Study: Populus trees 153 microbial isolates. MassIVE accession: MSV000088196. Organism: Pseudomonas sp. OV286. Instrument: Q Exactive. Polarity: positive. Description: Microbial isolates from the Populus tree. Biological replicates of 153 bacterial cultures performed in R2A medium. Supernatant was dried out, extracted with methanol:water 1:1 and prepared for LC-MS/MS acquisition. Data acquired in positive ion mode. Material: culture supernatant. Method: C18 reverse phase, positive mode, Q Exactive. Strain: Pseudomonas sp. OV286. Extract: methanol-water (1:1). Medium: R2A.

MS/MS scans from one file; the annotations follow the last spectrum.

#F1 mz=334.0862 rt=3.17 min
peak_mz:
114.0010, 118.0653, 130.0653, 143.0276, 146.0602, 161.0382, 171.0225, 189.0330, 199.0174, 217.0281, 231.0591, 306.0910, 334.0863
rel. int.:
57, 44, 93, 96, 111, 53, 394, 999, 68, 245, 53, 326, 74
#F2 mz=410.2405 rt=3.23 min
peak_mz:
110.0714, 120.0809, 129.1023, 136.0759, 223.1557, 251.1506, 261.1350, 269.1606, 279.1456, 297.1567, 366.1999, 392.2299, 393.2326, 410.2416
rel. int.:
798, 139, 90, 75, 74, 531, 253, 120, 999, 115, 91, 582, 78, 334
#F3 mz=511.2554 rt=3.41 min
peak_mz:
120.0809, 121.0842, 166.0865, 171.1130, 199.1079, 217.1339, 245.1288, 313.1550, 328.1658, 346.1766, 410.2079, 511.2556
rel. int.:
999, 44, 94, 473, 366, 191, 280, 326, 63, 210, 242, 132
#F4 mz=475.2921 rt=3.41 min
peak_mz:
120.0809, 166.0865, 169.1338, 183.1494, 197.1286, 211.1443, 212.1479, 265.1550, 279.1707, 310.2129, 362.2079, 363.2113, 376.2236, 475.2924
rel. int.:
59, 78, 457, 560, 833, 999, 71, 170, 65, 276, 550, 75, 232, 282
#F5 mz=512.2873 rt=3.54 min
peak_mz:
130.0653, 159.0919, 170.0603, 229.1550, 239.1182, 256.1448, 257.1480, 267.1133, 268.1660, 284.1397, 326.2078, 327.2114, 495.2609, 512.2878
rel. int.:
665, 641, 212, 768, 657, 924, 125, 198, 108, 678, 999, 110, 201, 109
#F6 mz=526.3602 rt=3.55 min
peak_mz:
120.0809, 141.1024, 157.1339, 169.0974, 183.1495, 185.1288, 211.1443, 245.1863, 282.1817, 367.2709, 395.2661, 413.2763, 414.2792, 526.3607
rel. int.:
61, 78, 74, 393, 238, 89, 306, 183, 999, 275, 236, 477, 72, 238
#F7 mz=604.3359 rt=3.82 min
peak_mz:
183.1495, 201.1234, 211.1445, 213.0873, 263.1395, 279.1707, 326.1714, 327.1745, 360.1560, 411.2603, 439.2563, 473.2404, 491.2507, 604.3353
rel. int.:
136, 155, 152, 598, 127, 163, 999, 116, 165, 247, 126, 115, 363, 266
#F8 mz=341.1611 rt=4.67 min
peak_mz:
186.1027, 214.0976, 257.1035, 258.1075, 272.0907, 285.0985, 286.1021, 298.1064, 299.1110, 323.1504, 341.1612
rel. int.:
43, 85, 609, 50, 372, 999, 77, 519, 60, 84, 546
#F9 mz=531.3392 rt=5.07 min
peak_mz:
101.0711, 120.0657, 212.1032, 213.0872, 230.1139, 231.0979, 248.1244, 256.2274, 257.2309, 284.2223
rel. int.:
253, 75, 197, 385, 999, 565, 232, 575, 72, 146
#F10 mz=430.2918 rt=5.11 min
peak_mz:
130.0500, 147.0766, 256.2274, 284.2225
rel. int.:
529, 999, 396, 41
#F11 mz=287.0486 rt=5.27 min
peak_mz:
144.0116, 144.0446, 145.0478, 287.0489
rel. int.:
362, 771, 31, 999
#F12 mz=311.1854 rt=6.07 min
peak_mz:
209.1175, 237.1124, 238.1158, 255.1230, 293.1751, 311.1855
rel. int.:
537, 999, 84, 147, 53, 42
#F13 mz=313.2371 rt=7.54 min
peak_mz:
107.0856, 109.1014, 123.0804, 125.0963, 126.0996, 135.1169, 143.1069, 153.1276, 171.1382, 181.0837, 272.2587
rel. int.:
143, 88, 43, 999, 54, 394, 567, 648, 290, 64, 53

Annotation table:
F1 (334.0862): Ion C15H16N3O4S+, likely [M+H]+ of C15H15N3O4S; structure open. Class: Carboxylic acids and derivatives.
Possible structures for C15H15N3O4S [M+H]+ (probability): O=C(O)CNC(=O)C1CSC(c2c[nH]c3ccccc23)C(=O)N1 (in silico): 0.15 | O=CN1C(C(=O)NCC(=O)O)CSC1c1c[nH]c2ccccc12 (in silico): 0.03 | none of these: 0.82
Peak formulas, by exact mass: 114.0010 C4H4NOS+ | 118.0653 C8H8N+ | 130.0653 C9H8N+ | 143.0276 C5H7N2OS+ | 146.0602 C9H8NO+ | 199.0174 C7H7N2O3S+ | 217.0281 C7H9N2O4S+ | 231.0591 C12H11N2OS+ | 306.0910 C14H16N3O3S+ (CO lost) | 334.0863 C15H16N3O4S+ (precursor)
F2 (410.2405): Ion C19H32N5O5+, likely [M+H]+ of C19H31N5O5; structure open.
Peak formulas, by exact mass: 110.0714 C5H8N3+ | 136.0759 C8H10NO+ | 223.1557 C11H19N4O+ | 251.1506 C12H19N4O2+ | 261.1350 C13H17N4O2+ | 269.1606 C12H21N4O3+ | 279.1456 C13H19N4O3+ | 297.1567 C13H21N4O4+ | 392.2299 C19H30N5O4+ (H2O lost) | 410.2416 C19H32N5O5+ (precursor)
F3 (511.2554): Ion C27H35N4O6+, likely [M+H]+ of C27H34N4O6; structure open.
Possible structures for C27H34N4O6 [M+H]+ (probability): CC(O)C(N)C(=O)N1CCCC1C(=O)NC(Cc1ccccc1)C(=O)NC(Cc1ccccc1)C(=O)O (in silico): 0.19 | none of these: 0.81
Peak formulas, by exact mass: 166.0865 C9H12NO2+ | 171.1130 C8H15N2O2+ | 199.1079 C9H15N2O3+ | 217.1339 C13H17N2O+ | 245.1288 C14H17N2O2+ | 313.1550 C18H21N2O3+ | 328.1658 C18H22N3O3+ | 346.1766 C18H24N3O4+ | 410.2079 C23H28N3O4+ | 511.2556 C27H35N4O6+ (precursor)
F4 (475.2921): Ion C25H39N4O5+, likely [M+H]+ of C25H38N4O5; structure open. Class: Polypeptides.
Possible structures for C25H38N4O5 [M+H]+ (probability): CC(C)CC(N)C(=O)N1CCCC1C(=O)NC(C(=O)NC(Cc1ccccc1)C(=O)O)C(C)C (in silico): 0.09 | CCC(C)C(N)C(=O)N1CCCC1C(=O)NC(C(=O)NC(Cc1ccccc1)C(=O)O)C(C)C (in silico): 0.08 | none of these: 0.83
Peak formulas, by exact mass: 166.0865 C9H12NO2+ | 169.1338 C9H17N2O+ | 183.1494 C10H19N2O+ | 197.1286 C10H17N2O2+ | 211.1443 C11H19N2O2+ | 265.1550 C14H21N2O3+ | 279.1707 C15H23N2O3+ | 310.2129 C16H28N3O3+ | 362.2079 C19H28N3O4+ | 376.2236 C20H30N3O4+ (C5H9NO lost) | 475.2924 C25H39N4O5+ (precursor)
F5 (512.2873): Ion C27H38N5O5+, likely [M+H]+ of C27H37N5O5; structure open. Class: Polypeptides.
Peak formulas, by exact mass: 130.0653 C9H8N+ | 159.0919 C10H11N2+ | 170.0603 C11H8NO+ | 229.1550 C11H21N2O3+ | 239.1182 C15H15N2O+ | 256.1448 C15H18N3O+ | 267.1133 C16H15N2O2+ | 268.1660 C13H22N3O3+ | 284.1397 C16H18N3O2+ | 326.2078 C16H28N3O4+ | 495.2609 C27H35N4O5+ (NH3 lost) | 512.2878 C27H38N5O5+ (precursor)
F6 (526.3602): Ion C26H48N5O6+, likely [M+H]+ of C26H47N5O6; structure open.
Possible structures for C26H47N5O6 [M+H]+ (probability): CC(C)CC(N)C(=O)N1CCCC1C(=O)NC(C)C(=O)NC(CC(C)C)C(=O)NC(CC(C)C)C(=O)O: 0.12 | none of these: 0.88
Peak formulas, by exact mass: 141.1024 C7H13N2O+ | 157.1339 C8H17N2O+ | 169.0974 C8H13N2O2+ | 183.1495 C10H19N2O+ | 185.1288 C9H17N2O2+ | 211.1443 C11H19N2O2+ | 245.1863 C12H25N2O3+ | 282.1817 C14H24N3O3+ | 367.2709 C19H35N4O3+ | 395.2661 C20H35N4O4+ | 413.2763 C20H37N4O5+ | 526.3607 C26H48N5O6+ (precursor)
F7 (604.3359): Ion C30H46N5O8+, likely [M+H]+ of C30H45N5O8; structure open.
Peak formulas, by exact mass: 183.1495 C10H19N2O+ | 201.1234 C9H17N2O3+ | 211.1445 C11H19N2O2+ | 213.0873 C9H13N2O4+ | 263.1395 C14H19N2O3+ | 279.1707 C15H23N2O3+ | 326.1714 C15H24N3O5+ | 360.1560 C18H22N3O5+ | 411.2603 C20H35N4O5+ | 439.2563 C21H35N4O6+ | 473.2404 C24H33N4O6+ | 491.2507 C24H35N4O7+ | 604.3353 C30H46N5O8+ (precursor)
F8 (341.1611): Best ion formula, uncertain: C18H21N4O3+.
Peak formulas, by exact mass: 186.1027 C11H12N3+ | 214.0976 C12H12N3O+ | 257.1035 C13H13N4O2+ (C5H8O lost) | 272.0907 C13H12N4O3+• | 285.0985 C14H13N4O3+ (C4H8 lost) | 298.1064 C15H14N4O3+• | 323.1504 C18H19N4O2+ (H2O lost) | 341.1612 C18H21N4O3+ (precursor)
F9 (531.3392): Ion formula C25H47N4O8+; adduct and structure open. Class: Polypeptides.
Peak formulas, by exact mass: 101.0711 C4H9N2O+ | 212.1032 C9H14N3O3+ | 213.0872 C9H13N2O4+ | 230.1139 C9H16N3O4+ | 231.0979 C9H15N2O5+ | 248.1244 C9H18N3O5+ | 256.2274 C15H30NO2+ | 284.2223 C16H30NO3+
F10 (430.2918): Ion C21H40N3O6+, likely [M+H]+ of C21H39N3O6; structure open.
Possible structures for C21H39N3O6 [M+H]+ (probability): CCCCCCCC(O)CC(=O)NC(CC(C)C)C(=O)NC(CCC(N)=O)C(=O)O: 0.30 | CCCCCCCC(O)CC(=O)NC(C(=O)NC(CCC(N)=O)C(=O)O)C(C)CC (in silico): 0.06 | none of these: 0.64
Peak formulas, by exact mass: 130.0500 C5H8NO3+ | 147.0766 C5H11N2O3+ | 256.2274 C15H30NO2+ | 284.2225 C16H30NO3+
F11 (287.0486): Ion C14H11N2O3S+, likely [M+H]+ of C14H10N2O3S; structure open.
Possible structures for C14H10N2O3S [M+H]+ (probability): methyl 2-(1H-indole-3-carbonyl)-1,3-thiazole-4-carboxylate, COC(=O)c1csc(C(=O)c2c[nH]c3ccccc23)n1: 0.07 | Cc1sc(C(=O)c2c[nH]c3ccccc23)nc1C(=O)O: 0.05 | O=C(O)c1csc(CC(=O)c2c[nH]c3ccccc23)n1 (in silico): 0.05 | O=C(O)Cc1csc(C(=O)c2c[nH]c3ccccc23)n1 (in silico): 0.03 | none of these: 0.80
Peak formulas, by exact mass: 144.0116 C5H6NO2S+ | 144.0446 C9H6NO+ | 287.0489 C14H11N2O3S+ (precursor)
F12 (311.1854): Best ion formula, uncertain: C17H27O5+.
Peak formulas, by exact mass: 209.1175 C12H17O3+ | 237.1124 C13H17O4+ (C4H10O lost) | 255.1230 C13H19O5+ (C4H8 lost) | 293.1751 C17H25O4+ (H2O lost) | 311.1855 C17H27O5+ (precursor)
F13 (313.2371): Ion C18H33O4+, likely [M+H]+ of C18H32O4; structure open.
Peak formulas, by exact mass: 107.0856 C8H11+ | 109.1014 C8H13+ | 123.0804 C8H11O+ | 125.0963 C8H13O+ | 135.1169 C10H15+ | 143.1069 C8H15O2+ | 153.1276 C10H17O+ | 171.1382 C10H19O2+
